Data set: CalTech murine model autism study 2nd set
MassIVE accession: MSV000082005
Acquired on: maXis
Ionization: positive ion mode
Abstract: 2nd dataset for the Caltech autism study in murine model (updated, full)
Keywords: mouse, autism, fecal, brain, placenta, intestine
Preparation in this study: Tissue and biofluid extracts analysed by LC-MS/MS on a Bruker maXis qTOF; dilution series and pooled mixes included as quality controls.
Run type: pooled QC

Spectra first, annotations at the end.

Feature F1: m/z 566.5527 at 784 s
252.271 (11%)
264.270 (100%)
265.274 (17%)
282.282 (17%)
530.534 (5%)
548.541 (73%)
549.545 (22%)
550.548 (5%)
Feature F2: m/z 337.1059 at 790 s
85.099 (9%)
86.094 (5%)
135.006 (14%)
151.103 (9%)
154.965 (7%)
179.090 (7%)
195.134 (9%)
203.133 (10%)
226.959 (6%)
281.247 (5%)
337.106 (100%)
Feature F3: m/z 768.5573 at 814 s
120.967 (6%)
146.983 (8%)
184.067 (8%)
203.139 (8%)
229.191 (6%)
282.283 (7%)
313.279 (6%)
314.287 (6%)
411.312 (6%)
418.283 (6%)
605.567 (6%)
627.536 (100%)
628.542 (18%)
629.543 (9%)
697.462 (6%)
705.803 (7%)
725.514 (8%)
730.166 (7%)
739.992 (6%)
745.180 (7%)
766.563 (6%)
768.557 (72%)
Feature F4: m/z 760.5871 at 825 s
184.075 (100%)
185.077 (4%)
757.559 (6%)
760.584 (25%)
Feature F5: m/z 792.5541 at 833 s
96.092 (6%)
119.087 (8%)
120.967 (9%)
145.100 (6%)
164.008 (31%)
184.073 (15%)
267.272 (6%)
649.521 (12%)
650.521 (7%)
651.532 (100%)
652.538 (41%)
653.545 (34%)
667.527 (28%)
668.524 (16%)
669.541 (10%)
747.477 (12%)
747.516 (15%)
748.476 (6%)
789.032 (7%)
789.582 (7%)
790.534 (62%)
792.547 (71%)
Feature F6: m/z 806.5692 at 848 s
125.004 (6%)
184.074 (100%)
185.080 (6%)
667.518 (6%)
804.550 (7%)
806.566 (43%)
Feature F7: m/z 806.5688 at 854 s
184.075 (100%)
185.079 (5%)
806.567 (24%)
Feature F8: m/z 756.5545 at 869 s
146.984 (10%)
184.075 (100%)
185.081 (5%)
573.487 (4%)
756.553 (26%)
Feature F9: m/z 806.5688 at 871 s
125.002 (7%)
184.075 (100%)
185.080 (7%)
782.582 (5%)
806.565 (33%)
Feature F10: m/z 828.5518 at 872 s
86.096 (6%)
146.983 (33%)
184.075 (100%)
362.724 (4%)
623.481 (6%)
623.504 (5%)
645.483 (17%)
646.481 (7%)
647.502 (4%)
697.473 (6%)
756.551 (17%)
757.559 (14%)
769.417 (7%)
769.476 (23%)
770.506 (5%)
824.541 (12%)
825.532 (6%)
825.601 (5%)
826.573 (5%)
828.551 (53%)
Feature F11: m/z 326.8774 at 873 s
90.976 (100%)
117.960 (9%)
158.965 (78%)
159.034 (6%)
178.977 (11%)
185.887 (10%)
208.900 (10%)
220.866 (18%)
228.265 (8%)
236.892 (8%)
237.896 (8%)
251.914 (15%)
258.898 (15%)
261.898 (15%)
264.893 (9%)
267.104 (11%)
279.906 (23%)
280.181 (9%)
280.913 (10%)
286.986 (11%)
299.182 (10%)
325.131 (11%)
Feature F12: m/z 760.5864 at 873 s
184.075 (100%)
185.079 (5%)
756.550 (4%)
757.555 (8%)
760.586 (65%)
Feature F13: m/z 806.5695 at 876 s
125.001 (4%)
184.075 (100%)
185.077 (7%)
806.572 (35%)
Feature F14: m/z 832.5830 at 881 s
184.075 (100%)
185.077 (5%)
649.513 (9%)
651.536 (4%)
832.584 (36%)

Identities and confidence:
F1 (566.5527): Lipid: Cer 18:1;O2/18:0 (C36H71NO3, [M+H]+).
Peaks:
- 252.271 = C17H34N+
- 264.270 = C18H34N+
- 282.282 = C18H36NO+
- 530.534 = C36H68NO+ loss of 2 H2O
- 548.541 = C36H70NO2+ loss of H2O
F2 (337.1059): Not annotated.
F3 (768.5573): The ion is C43H79NO8P+. Class: Glycerophospholipids. (p = 0.91).
Peaks:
- 146.983 = C4H4O4P+
- 282.283 = C18H36NO+
- 314.287 = C22H36N+
- 627.536 = C41H71O4+ loss of C2H8NO4P
- 725.514 = C41H74O8P+ loss of C2H5N
- 768.557 = C43H79NO8P+ (precursor)
F4 (760.5871): C42H83NO8P+; most likely C42H82NO8P as [M+H]+. No structure assigned.
F5 (792.5541): Formula only (level 4): ion C45H79NO8P+; adduct uncertain.
Peaks:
- 119.087 = C9H11+
- 184.073 = C5H15NO4P+
- 267.272 = C18H35O+
F6 (806.5692): PC 38:6, C46H80NO8P, [M+H]+; phosphatidylcholine by its class-specific fragments.
Peaks:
- 184.074 = C5H15NO4P+
- 806.566 = C46H81NO8P+ (precursor)
F7 (806.5688): phosphatidylcholine; PC 38:6; C46H80NO8P; [M+H]+.
F8 (756.5545): C42H79NO8P+; most likely C42H78NO8P as [M+H]+. No structure assigned. Class: Glycerophospholipids. (p = 0.94).
Peaks:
- 146.984 = C4H4O4P+
- 185.081 = C9H13O4+
- 756.553 = C42H79NO8P+ (precursor)
F9 (806.5688): Level 3: PC 38:6 | C46H80NO8P | [M+H]+.
Peaks:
- 125.002 = C2H6O4P+
- 806.565 = C46H81NO8P+ (precursor)
F10 (828.5518): The ion is C46H80NNaO8P+. Class: Glycerophospholipids. This ion alone may not settle the call.
Peaks:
- 86.096 = C5H12N+
- 146.983 = C2H5NaO4P+
- 769.476 = C43H71NaO8P+ loss of C3H9N
- 770.506 = C43H74NNaO7P+ loss of C3H6O
- 828.551 = C46H80NNaO8P+ (precursor)
F11 (326.8774): No confident match or formula.
F12 (760.5864): Lipid: PC 34:1 (C42H82NO8P, [M+H]+).
F13 (806.5695): C46H81NO8P+; most likely C46H80NO8P as [M+H]+. No structure assigned.
Peaks:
- 125.001 = C2H6O4P+
- 806.572 = C46H81NO8P+ (precursor)
F14 (832.5830): [M+H]+ of PC 40:7, C48H82NO8P (rule-based lipid annotation).
